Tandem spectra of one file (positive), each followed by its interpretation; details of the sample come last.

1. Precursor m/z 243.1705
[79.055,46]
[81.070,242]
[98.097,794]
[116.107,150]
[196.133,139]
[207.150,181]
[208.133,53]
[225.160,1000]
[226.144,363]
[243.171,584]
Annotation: The ion is C12H23N2O3+. Confidence 0.99. RT 1.2 min.
Assigned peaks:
- 79.055 C6H7+
- 81.070 C6H9+
- 98.097 C6H12N+
- 116.107 C6H14NO+
- 196.133 C11H18NO2+
- 207.150 C12H19N2O+
- 208.133 C12H18NO2+
- 225.160 C12H21N2O2+
- 226.144 C12H20NO3+
- 243.171 C12H23N2O3+ precursor

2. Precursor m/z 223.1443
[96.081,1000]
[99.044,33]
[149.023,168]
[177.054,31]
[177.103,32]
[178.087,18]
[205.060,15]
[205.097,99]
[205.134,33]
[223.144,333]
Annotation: The ion is C12H19N2O2+. Confidence 0.98. RT 1.7 min.
Assigned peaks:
- 96.081 C6H10N+
- 223.144 C12H19N2O2+ precursor

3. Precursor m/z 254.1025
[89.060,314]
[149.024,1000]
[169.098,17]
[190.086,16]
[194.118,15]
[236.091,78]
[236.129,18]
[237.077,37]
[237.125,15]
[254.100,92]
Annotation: The ion is C12H16NO5+. Confidence 0.99. RT 1.3 min.
Ranked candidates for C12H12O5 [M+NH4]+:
- O=C1OCCOCCOC(=O)c2ccccc21: 0.23
- none of these: 0.77
Assigned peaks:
- 89.060 C4H9O2+
- 149.024 C8H5O3+
- 236.091 C12H14NO4+
- 254.100 C12H16NO5+ precursor

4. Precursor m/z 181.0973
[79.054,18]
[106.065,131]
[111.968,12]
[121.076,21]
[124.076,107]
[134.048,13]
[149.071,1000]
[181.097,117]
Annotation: The ion is C9H13N2O2+. Confidence 1.00. RT 1.6 min.
Assigned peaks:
- 106.065 C7H8N+
- 124.076 C7H10NO+
- 149.071 C8H9N2O+
- 181.097 C9H13N2O2+ precursor

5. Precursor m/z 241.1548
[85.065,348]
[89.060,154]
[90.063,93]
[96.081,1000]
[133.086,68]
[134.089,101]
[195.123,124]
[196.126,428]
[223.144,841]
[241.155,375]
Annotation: The ion is C12H21N2O3+. Confidence 0.98. RT 1.8 min.
Assigned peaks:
- 85.065 C5H9O+
- 96.081 C6H10N+
- 223.144 C12H19N2O2+
- 241.155 C12H21N2O3+ precursor

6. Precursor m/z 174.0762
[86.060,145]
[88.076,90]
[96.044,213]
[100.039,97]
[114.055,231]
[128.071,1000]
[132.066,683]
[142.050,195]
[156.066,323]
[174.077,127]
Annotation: C7H12NO4+; most likely C7H11NO4 as [M+H]+. No structure assigned. Likely class: Carboxylic acids and derivatives. Confidence 1.00. RT 0.9 min.
Assigned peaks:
- 86.060 C4H8NO+
- 88.076 C4H10NO+
- 96.044 C5H6NO+
- 100.039 C4H6NO2+
- 114.055 C5H8NO2+
- 128.071 C6H10NO2+
- 132.066 C5H10NO3+
- 142.050 C6H8NO3+
- 156.066 C7H10NO3+
- 174.077 C7H12NO4+ precursor

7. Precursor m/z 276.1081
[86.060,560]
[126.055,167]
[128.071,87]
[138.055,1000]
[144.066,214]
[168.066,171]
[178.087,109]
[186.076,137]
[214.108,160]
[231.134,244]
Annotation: The ion is C11H18NO7+. Likely class: Organooxygen compounds. Confidence 1.00. RT 1.5 min.
Assigned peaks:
- 86.060 C4H8NO+
- 126.055 C6H8NO2+
- 128.071 C6H10NO2+
- 138.055 C7H8NO2+
- 144.066 C6H10NO3+
- 168.066 C8H10NO3+
- 178.087 C10H12NO2+
- 186.076 C8H12NO4+
- 214.108 C10H16NO4+

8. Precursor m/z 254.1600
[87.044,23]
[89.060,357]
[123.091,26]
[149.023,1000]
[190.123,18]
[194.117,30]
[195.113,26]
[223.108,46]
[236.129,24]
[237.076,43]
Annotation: Unassigned. RT 1.0 min.

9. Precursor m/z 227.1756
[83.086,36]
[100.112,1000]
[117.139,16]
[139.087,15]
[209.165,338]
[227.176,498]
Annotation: The ion is C12H23N2O2+. Confidence 1.00. RT 1.4 min.
Assigned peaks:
- 100.112 C6H14N+
- 209.165 C12H21N2O+
- 227.176 C12H23N2O2+ precursor

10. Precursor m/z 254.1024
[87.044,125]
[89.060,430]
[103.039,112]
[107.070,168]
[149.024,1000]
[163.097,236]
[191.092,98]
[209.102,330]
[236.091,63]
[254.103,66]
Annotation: The ion is C12H16NO5+. Confidence 0.93. RT 1.9 min.
Assigned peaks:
- 87.044 C4H7O2+
- 89.060 C4H9O2+
- 103.039 C4H7O3+
- 107.070 C4H11O3+
- 149.024 C8H5O3+
- 236.091 C12H14NO4+
- 254.103 C12H16NO5+ precursor

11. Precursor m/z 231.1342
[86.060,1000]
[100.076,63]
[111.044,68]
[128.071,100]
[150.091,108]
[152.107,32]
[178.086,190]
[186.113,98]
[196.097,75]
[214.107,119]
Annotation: The ion is C10H19N2O4+. Likely class: Carboxylic acids and derivatives. Confidence 1.00. RT 1.5 min.
Assigned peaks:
- 86.060 C4H8NO+
- 100.076 C5H10NO+
- 111.044 C6H7O2+
- 128.071 C6H10NO2+
- 150.091 C9H12NO+
- 178.086 C10H12NO2+
- 186.113 C9H16NO3+
- 196.097 C10H14NO3+
- 214.107 C10H16NO4+

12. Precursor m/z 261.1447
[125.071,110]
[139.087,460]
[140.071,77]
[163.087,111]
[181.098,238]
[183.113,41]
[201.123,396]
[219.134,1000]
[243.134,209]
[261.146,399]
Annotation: C11H21N2O5+; most likely C11H20N2O5 as [M+H]+. No structure assigned. Confidence 0.81. RT 1.3 min.
Ranked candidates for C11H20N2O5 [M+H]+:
- pochonicine, CC(=O)NCC1C(O)C(O)C2C(O)CC(CO)N12: 0.12
- none of these: 0.88
Assigned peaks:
- 125.071 C6H9N2O+
- 139.087 C7H11N2O+
- 140.071 C7H10NO2+
- 163.087 C9H11N2O+
- 181.098 C9H13N2O2+
- 183.113 C9H15N2O2+
- 201.123 C9H17N2O3+
- 219.134 C9H19N2O4+
- 243.134 C11H19N2O4+
- 261.146 C11H21N2O5+ precursor

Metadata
Source given for the study: environmental samples
Acquired on: Q Exactive
Setting: coral reef
Material: reef water dissolved organic matter
Data set: Moorea2021 Diel PearlJam Recharge
Accession: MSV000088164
